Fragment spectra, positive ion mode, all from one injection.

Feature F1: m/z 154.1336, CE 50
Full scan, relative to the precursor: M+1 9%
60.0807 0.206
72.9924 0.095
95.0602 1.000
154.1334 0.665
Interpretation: Composition C8H16N3+; not identified further. May be an in-source fragment. Estimated probability 0.99. Eluted at 10.3 min.
Peak formulas, by exact mass: m/z 154.1334 C8H16N3+ (precursor); m/z 95.0602 C5H7N2+; m/z 60.0807 C3H10N+

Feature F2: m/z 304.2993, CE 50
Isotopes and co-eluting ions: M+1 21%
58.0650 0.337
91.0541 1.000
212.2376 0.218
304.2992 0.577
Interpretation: [M]+ of C21H38N: Benzododecinium, CCCCCCCCCCCC[N+](C)(C)Cc1ccccc1, or an isomer much like it. Class: Benzene and substituted derivatives. Estimated probability 0.97. Eluted at 10.4 min.
Possible structures for C21H38N [M]+ (probability): Benzododecinium, CCCCCCCCCCCC[N+](C)(C)Cc1ccccc1 0.97; something else 0.03
Peak formulas, by exact mass: m/z 304.2992 C21H38N+ (precursor); m/z 212.2376 C14H30N+; m/z 91.0541 C7H7+; m/z 58.0650 C3H8N+

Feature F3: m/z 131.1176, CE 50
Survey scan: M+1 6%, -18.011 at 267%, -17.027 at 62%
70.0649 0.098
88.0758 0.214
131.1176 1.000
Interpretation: Composition C6H15N2O+; not identified further. May be an in-source fragment. Estimated probability 1.00. Eluted at 10.4 min.
Peak formulas, by exact mass: m/z 131.1176 C6H15N2O+ (precursor); m/z 88.0758 C4H10NO+; m/z 70.0649 C4H8N+

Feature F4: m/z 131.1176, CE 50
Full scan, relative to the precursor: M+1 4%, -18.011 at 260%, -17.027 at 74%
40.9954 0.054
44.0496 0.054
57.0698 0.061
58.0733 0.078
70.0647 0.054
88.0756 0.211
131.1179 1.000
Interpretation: Composition C6H15N2O+; not identified further. May be an in-source fragment. Estimated probability 1.00. Eluted at 10.4 min.
Peak formulas, by exact mass: m/z 131.1179 C6H15N2O+ (precursor); m/z 88.0756 C4H10NO+; m/z 70.0647 C4H8N+; m/z 57.0698 C4H9+; m/z 44.0496 C2H6N+

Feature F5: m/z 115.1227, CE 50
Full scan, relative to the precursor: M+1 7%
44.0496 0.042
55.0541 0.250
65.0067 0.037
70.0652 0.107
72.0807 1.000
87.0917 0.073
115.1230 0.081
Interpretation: Ion C6H15N2+, likely [M+H]+ of C6H14N2; structure open. Estimated probability 0.74. Eluted at 10.4 min.
Possible structures for C6H14N2 [M+H]+ (probability): 2,4,5-trimethylimidazolidine, CC1NC(C)C(C)N1 0.05; 2-methyl-1,3-diazepane, CC1NCCCCN1 0.04; N'-ethenylbutane-1,4-diamine, C=CNCCCCN 0.04; 2-(aziridin-1-yl)-2-methylpropan-1-amine, CC(C)(CN)N1CC1 0.03; something else 0.84
Peak formulas, by exact mass: m/z 115.1230 C6H15N2+ (precursor); m/z 87.0917 C4H11N2+; m/z 72.0807 C4H10N+; m/z 70.0652 C4H8N+; m/z 55.0541 C4H7+; m/z 44.0496 C2H6N+

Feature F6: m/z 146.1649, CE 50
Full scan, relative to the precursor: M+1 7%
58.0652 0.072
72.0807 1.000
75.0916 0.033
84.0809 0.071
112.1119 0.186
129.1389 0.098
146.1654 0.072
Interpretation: Neutral formula C7H19N3 ([M+H]+); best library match spermidine, SMILES NCCCCNCCCN. Class: Organonitrogen compounds. Eluted at 10.4 min.
Peak formulas, by exact mass: m/z 146.1654 C7H20N3+ (precursor); m/z 129.1389 C7H17N2+; m/z 75.0916 C3H11N2+; m/z 72.0807 C4H10N+ (*CCCCN); m/z 58.0652 C3H8N+

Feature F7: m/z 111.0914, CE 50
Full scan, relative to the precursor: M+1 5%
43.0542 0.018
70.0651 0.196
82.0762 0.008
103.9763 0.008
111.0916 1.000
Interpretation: Composition C6H11N2+; not identified further. Estimated probability 0.99. Eluted at 10.4 min.
Peak formulas, by exact mass: m/z 111.0916 C6H11N2+ (precursor); m/z 70.0651 C4H8N+; m/z 43.0542 C3H7+

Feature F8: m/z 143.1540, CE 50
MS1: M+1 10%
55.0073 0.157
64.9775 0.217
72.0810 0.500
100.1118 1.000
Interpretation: Composition C8H19N2+; not identified further. Estimated probability 0.99. Eluted at 10.3 min.
Peak formulas, by exact mass: m/z 100.1118 C6H14N+; m/z 72.0810 C4H10N+

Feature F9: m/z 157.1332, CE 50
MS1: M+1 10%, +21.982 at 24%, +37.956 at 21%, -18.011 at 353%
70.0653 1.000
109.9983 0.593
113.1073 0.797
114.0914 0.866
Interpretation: Ion C8H17N2O+, likely [M+H]+ of C8H16N2O; structure open. Estimated probability 0.91. Eluted at 10.3 min.
Peak formulas, by exact mass: m/z 114.0914 C6H12NO+; m/z 113.1073 C6H13N2+; m/z 70.0653 C4H8N+

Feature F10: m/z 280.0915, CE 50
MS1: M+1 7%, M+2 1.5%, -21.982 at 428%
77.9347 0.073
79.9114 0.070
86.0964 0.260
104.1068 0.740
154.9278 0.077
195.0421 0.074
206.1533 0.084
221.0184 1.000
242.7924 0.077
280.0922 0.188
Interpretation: [M+Na]+ of C8H20NO6P: Glycero-3-phosphocholine, C[N+](C)(C)CCOP(=O)([O-])OCC(O)CO. Class: Glycerophospholipids. Estimated probability 0.96. Eluted at 10.3 min.
Possible structures for C8H20NO6P [M+Na]+ (probability): Glycero-3-phosphocholine, C[N+](C)(C)CCOP(=O)([O-])OCC(O)CO 0.96; something else 0.04
Peak formulas, by exact mass: m/z 280.0922 C8H20NNaO6P+ (precursor); m/z 221.0184 C5H11NaO6P+ (*CCOP(=O)([O-])OCC(O)CO); m/z 195.0421 C6H12O5P+; m/z 104.1068 C5H14NO+ choline; m/z 86.0964 C5H12N+

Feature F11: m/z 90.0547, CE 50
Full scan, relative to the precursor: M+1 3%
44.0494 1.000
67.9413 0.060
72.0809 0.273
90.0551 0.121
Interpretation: Composition C3H8NO2+; not identified further. Estimated probability 1.00. Eluted at 10.4 min.
Possible structures for C3H7NO2 [M+H]+ (probability): Alanine, CC(N)C(=O)O 0.16; Sarcosine, CNCC(=O)O 0.03; beta-Alanine, NCCC(=O)O 0.03; something else 0.78
Peak formulas, by exact mass: m/z 90.0551 C3H8NO2+ (precursor); m/z 44.0494 C2H6N+

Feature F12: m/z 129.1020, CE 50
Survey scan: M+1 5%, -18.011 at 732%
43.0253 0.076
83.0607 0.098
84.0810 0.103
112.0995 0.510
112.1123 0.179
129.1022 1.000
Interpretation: Composition C6H13N2O+; not identified further. Estimated probability 1.00. Eluted at 10.4 min.
Possible structures for C6H12N2O [M+H]+ (probability): 1-oxido-4-aza-1-azoniabicyclo[2.2.2]octane, [O-][N+]12CCN(CC1)CC2 0.22; 6-hydroxy-1,6-diazabicyclo[3.2.1]octane, ON1CN2CCCC1C2 0.04; something else 0.74
Peak formulas, by exact mass: m/z 129.1022 C6H13N2O+ (precursor); m/z 84.0810 C5H10N+; m/z 83.0607 C4H7N2+

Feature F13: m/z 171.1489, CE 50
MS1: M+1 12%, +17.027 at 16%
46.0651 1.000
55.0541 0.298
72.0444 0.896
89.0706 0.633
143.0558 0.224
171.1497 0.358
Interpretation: [M+H]+ of C9H18N2O: 3-Cyclohexyl-1,1-dimethylurea, CN(C)C(=O)NC1CCCCC1. Class: Organic carbonic acids and derivatives. Estimated probability 0.91. Eluted at 10.4 min.
Possible structures for C9H18N2O [M+H]+ (probability): 3-Cyclohexyl-1,1-dimethylurea, CN(C)C(=O)NC1CCCCC1 0.91; something else 0.09
Peak formulas, by exact mass: m/z 171.1497 C9H19N2O+ (precursor); m/z 89.0706 C3H9N2O+; m/z 72.0444 C3H6NO+; m/z 55.0541 C4H7+; m/z 46.0651 C2H8N+

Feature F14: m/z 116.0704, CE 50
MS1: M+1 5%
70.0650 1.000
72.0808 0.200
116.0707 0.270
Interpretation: [M+H]+ of C5H9NO2: Proline, O=C(O)C1CCCN1. Class: Carboxylic acids and derivatives. Estimated probability 0.96. Eluted at 10.3 min.
Possible structures for C5H9NO2 [M+H]+ (probability): Proline, O=C(O)C1CCCN1 0.96; something else 0.04
Peak formulas, by exact mass: m/z 116.0707 C5H10NO2+ (precursor); m/z 72.0808 C4H10N+; m/z 70.0650 C4H8N+ pyrrolinium (proline/pyrrolidine immonium)

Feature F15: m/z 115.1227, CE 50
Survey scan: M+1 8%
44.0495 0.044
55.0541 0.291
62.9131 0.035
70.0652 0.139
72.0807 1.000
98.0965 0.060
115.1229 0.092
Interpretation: Ion C6H15N2+, likely [M+H]+ of C6H14N2; structure open. Estimated probability 0.74. Eluted at 10.4 min.
Possible structures for C6H14N2 [M+H]+ (probability): 2,4,5-trimethylimidazolidine, CC1NC(C)C(C)N1 0.05; 2-methyl-1,3-diazepane, CC1NCCCCN1 0.04; N'-ethenylbutane-1,4-diamine, C=CNCCCCN 0.04; 2-(aziridin-1-yl)-2-methylpropan-1-amine, CC(C)(CN)N1CC1 0.03; something else 0.84
Peak formulas, by exact mass: m/z 115.1229 C6H15N2+ (precursor); m/z 98.0965 C6H12N+; m/z 72.0807 C4H10N+; m/z 70.0652 C4H8N+; m/z 55.0541 C4H7+; m/z 44.0495 C2H6N+

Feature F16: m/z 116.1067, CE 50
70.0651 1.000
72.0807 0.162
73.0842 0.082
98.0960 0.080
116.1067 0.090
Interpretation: Composition C6H14NO+; not identified further. Estimated probability 1.00. Eluted at 10.4 min.
Peak formulas, by exact mass: m/z 116.1067 C6H14NO+ (precursor); m/z 98.0960 C6H12N+; m/z 72.0807 C4H10N+; m/z 70.0651 C4H8N+

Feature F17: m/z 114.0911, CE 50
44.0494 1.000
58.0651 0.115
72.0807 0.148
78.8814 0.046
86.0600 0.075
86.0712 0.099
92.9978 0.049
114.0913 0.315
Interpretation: Composition C6H12NO+; not identified further. Estimated probability 0.97. Eluted at 10.4 min.
Peak formulas, by exact mass: m/z 114.0913 C6H12NO+ (precursor); m/z 86.0600 C4H8NO+; m/z 72.0807 C4H10N+; m/z 58.0651 C3H8N+; m/z 44.0494 C2H6N+

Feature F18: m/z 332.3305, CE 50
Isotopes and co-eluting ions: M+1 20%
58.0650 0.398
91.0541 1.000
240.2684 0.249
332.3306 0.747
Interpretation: Composition C23H42N+; not identified further. Class: Benzene and substituted derivatives. Estimated probability 1.00. Eluted at 10.4 min.
Peak formulas, by exact mass: m/z 332.3306 C23H42N+ (precursor); m/z 240.2684 C16H34N+; m/z 91.0541 C7H7+; m/z 58.0650 C3H8N+

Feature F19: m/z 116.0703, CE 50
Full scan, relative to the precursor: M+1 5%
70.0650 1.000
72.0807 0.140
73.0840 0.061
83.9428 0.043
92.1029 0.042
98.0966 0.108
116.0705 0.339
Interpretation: [M+H]+ of C5H9NO2: Proline, O=C(O)C1CCCN1. Class: Carboxylic acids and derivatives. Estimated probability 0.95. Eluted at 10.4 min.
Possible structures for C5H9NO2 [M+H]+ (probability): Proline, O=C(O)C1CCCN1 0.95; something else 0.05
Peak formulas, by exact mass: m/z 116.0705 C5H10NO2+ (precursor); m/z 72.0807 C4H10N+; m/z 70.0650 C4H8N+ pyrrolinium (proline/pyrrolidine immonium)

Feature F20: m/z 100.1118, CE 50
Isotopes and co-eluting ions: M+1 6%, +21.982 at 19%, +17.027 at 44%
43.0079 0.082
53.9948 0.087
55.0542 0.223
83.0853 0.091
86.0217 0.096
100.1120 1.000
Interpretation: Composition C6H14N+; not identified further. Estimated probability 1.00. Eluted at 10.4 min.
Peak formulas, by exact mass: m/z 100.1120 C6H14N+ (precursor); m/z 83.0853 C6H11+; m/z 55.0542 C4H7+

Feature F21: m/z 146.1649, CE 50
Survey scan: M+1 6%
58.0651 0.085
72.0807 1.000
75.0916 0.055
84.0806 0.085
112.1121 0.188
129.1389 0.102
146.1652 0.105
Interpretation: Putatively spermidine (C7H19N3, [M+H]+): NCCCCNCCCN. Compound class: Organic nitrogen compounds > Organonitrogen compounds. Eluted at 10.4 min.
Peak formulas, by exact mass: m/z 146.1652 C7H20N3+ (precursor); m/z 129.1389 C7H17N2+; m/z 75.0916 C3H11N2+; m/z 72.0807 C4H10N+ (*CCCCN); m/z 58.0651 C3H8N+

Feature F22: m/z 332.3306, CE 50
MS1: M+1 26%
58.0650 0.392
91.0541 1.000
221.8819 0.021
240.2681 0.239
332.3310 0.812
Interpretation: Composition C23H42N+; not identified further. Class: Benzene and substituted derivatives. Estimated probability 1.00. Eluted at 10.4 min.
Peak formulas, by exact mass: m/z 332.3310 C23H42N+ (precursor); m/z 240.2681 C16H34N+; m/z 91.0541 C7H7+; m/z 58.0650 C3H8N+

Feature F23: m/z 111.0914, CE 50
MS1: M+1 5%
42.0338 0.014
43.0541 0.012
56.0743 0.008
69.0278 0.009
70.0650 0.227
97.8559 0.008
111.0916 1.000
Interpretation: Composition C6H11N2+; not identified further. Estimated probability 0.98. Eluted at 10.4 min.
Peak formulas, by exact mass: m/z 111.0916 C6H11N2+ (precursor); m/z 70.0650 C4H8N+; m/z 43.0541 C3H7+; m/z 42.0338 C2H4N+

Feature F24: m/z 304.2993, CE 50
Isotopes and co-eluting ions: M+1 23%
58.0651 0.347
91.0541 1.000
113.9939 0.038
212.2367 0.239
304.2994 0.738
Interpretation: [M]+ of C21H38N: Benzododecinium, CCCCCCCCCCCC[N+](C)(C)Cc1ccccc1, or an isomer much like it. Class: Benzene and substituted derivatives. Estimated probability 0.97. Eluted at 10.4 min.
Possible structures for C21H38N [M]+ (probability): Benzododecinium, CCCCCCCCCCCC[N+](C)(C)Cc1ccccc1 0.97; something else 0.03
Peak formulas, by exact mass: m/z 304.2994 C21H38N+ (precursor); m/z 212.2367 C14H30N+; m/z 91.0541 C7H7+; m/z 58.0651 C3H8N+

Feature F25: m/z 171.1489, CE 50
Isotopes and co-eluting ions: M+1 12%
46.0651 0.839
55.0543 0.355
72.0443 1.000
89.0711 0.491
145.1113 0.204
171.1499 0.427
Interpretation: Ion C9H19N2O+, likely [M+H]+ of C9H18N2O; structure open. Class: Organic carbonic acids and derivatives. Estimated probability 0.99. Eluted at 10.4 min.
Possible structures for C9H18N2O [M+H]+ (probability): 3-Cyclohexyl-1,1-dimethylurea, CN(C)C(=O)NC1CCCCC1 0.31; something else 0.69
Peak formulas, by exact mass: m/z 171.1499 C9H19N2O+ (precursor); m/z 89.0711 C3H9N2O+; m/z 72.0443 C3H6NO+; m/z 55.0543 C4H7+; m/z 46.0651 C2H8N+

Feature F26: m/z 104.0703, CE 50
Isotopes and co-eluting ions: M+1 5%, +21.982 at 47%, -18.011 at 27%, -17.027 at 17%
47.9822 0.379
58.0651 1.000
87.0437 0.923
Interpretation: Composition C4H10NO2+; not identified further. Estimated probability 1.00. Eluted at 10.4 min.
Possible structures (probability): gamma-Butyrolactone, O=C1CCCO1 as [M+NH4]+ 0.30; 2-(dimethylamino)-2-hydroxyacetaldehyde, CN(C)C(O)C=O as [M+H]+ 0.05; something else 0.65
Peak formulas, by exact mass: m/z 87.0437 C4H7O2+; m/z 58.0651 C3H8N+

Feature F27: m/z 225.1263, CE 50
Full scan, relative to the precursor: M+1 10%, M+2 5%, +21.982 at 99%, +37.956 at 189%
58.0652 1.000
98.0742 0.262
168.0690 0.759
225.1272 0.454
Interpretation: Composition C8H21N2O3S+; not identified further. Estimated probability 0.98. Eluted at 10.3 min.
Peak formulas, by exact mass: m/z 225.1272 C8H21N2O3S+ (precursor); m/z 168.0690 C5H14NO3S+; m/z 58.0652 C3H8N+

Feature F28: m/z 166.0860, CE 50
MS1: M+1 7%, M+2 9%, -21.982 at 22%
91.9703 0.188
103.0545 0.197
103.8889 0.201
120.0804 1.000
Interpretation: Ion C9H12NO2+, likely [M+H]+ of C9H11NO2; structure open. Estimated probability 0.92. Eluted at 10.3 min.
Possible structures for C9H11NO2 [M+H]+ (probability): Phenylalanine, NC(Cc1ccccc1)C(=O)O 0.37; something else 0.63
Peak formulas, by exact mass: m/z 120.0804 C8H10N+; m/z 103.0545 C8H7+

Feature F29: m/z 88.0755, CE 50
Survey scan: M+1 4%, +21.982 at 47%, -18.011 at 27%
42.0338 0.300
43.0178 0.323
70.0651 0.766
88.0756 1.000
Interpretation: Composition C4H10NO+; not identified further. May be an in-source fragment. Estimated probability 1.00. Eluted at 10.3 min.
Peak formulas, by exact mass: m/z 88.0756 C4H10NO+ (precursor); m/z 70.0651 C4H8N+; m/z 43.0178 C2H3O+; m/z 42.0338 C2H4N+

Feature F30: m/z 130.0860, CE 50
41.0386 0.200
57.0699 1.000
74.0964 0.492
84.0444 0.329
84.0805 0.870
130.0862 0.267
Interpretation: Ion C6H12NO2+, likely [M+H]+ of C6H11NO2; structure open. Estimated probability 0.93. Eluted at 10.4 min.
Possible structures for C6H11NO2 [M+H]+ (probability): Pipecolic acid, O=C(O)C1CCCCN1 0.20; cycloleucine, NC1(C(=O)O)CCCC1 0.04; 2-imino-3-methylpentanoic acid, CCC(C)C(=N)C(=O)O 0.04; N-(2-methylpropyl)-2-oxoacetamide, CC(C)CNC(=O)C=O 0.03; something else 0.69
Peak formulas, by exact mass: m/z 130.0862 C6H12NO2+ (precursor); m/z 84.0805 C5H10N+; m/z 84.0444 C4H6NO+; m/z 74.0964 C4H12N+; m/z 57.0699 C4H9+; m/z 41.0386 C3H5+

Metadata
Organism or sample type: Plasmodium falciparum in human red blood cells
Mass spectrometer: Thermo Orbitrap Exploris 240
Sample: material: red blood cells; treatment: vehicle (DMSO); health: infected; time: 12 h; strain: PfD7-GFP; chromatography: HILIC; Atlantis Premier BEH Z-HILIC (100 x 2.1mm, 1.7um)
Project: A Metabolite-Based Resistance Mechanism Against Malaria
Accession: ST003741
